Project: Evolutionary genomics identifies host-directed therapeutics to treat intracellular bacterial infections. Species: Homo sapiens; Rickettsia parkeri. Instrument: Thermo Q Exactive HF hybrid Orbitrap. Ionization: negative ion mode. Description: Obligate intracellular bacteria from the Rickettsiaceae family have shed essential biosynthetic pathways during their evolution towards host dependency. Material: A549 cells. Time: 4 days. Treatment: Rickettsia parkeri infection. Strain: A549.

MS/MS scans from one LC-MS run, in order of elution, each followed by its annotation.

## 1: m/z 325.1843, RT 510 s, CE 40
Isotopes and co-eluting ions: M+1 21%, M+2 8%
61.9870 (96)
183.0112 (399) (C8H7O3S-)
301.7959 (47)
325.1842 (999) (precursor)
What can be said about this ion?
Composition C18H29O3S-; not identified further. Class: Benzene and substituted derivatives. Estimated probability 0.94.

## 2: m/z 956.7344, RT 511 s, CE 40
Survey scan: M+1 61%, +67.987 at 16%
78.9578 (201)
199.9570 (99)
253.2175 (405) (C16H29O2-)
281.2479 (999) (C18H33O2-)
301.7875 (406)
393.3717 (627)
533.7674 (101)
728.9531 (92)
882.6946 (973) (C51H97NO8P- (C3H6O2 lost))
938.9985 (92)
Best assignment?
Lipid: PC 18:1_26:1 (C52H100NO8P, [M+CH3COO]-).

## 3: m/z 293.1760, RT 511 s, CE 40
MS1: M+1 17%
71.0128 (78) (C3H3O2-)
96.9587 (153)
136.0879 (187)
177.0926 (73) (C11H13O2-)
192.1150 (163) (C12H16O2-•)
193.1591 (366) (C13H21O-)
205.1235 (73) (C13H17O2- (C4H8O2 lost))
220.1461 (559) (C14H20O2-•)
221.1541 (999) (C14H21O2- (C3H4O2 lost))
236.1047 (721) (C13H16O4-•)
236.1299 (43)
249.1857 (131) (C16H25O2- (CO2 lost))
293.1773 (420) (precursor)
Annotation?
Precursor ion composition C17H25O4-; no structure assigned.

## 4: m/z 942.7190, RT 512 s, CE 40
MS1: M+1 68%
66.0038 (174)
89.9068 (176)
107.1281 (215)
253.2169 (488) (C16H29O2-)
281.2475 (936) (C18H33O2-)
301.7800 (241)
331.3903 (207)
393.3763 (470)
421.4057 (272) (C28H53O2-)
470.1562 (182)
494.3157 (209) (C28H47O5P-•)
882.6959 (999) (C51H97NO8P- (C2H4O2 lost))
882.8683 (209)
Best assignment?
Likely formula C52H100NO8P ([M+HCOO]-, ion C53H101NO10P-). Class: Glycerophospholipids. Estimated probability 0.93.

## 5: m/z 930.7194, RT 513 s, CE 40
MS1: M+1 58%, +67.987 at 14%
78.9581 (253) (O3P-)
253.2172 (999) (C16H29O2-)
275.1622 (79)
281.2503 (205)
301.7957 (187)
311.3889 (82)
315.2278 (84)
340.7710 (83)
395.3879 (479) (C26H51O2-)
487.0696 (92)
856.6779 (707) (C49H95NO8P- (C3H6O2 lost))
Annotation?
PC 16:1_26:0, C50H98NO8P, [M+CH3COO]-; phosphatidylcholine by its class-specific fragments.
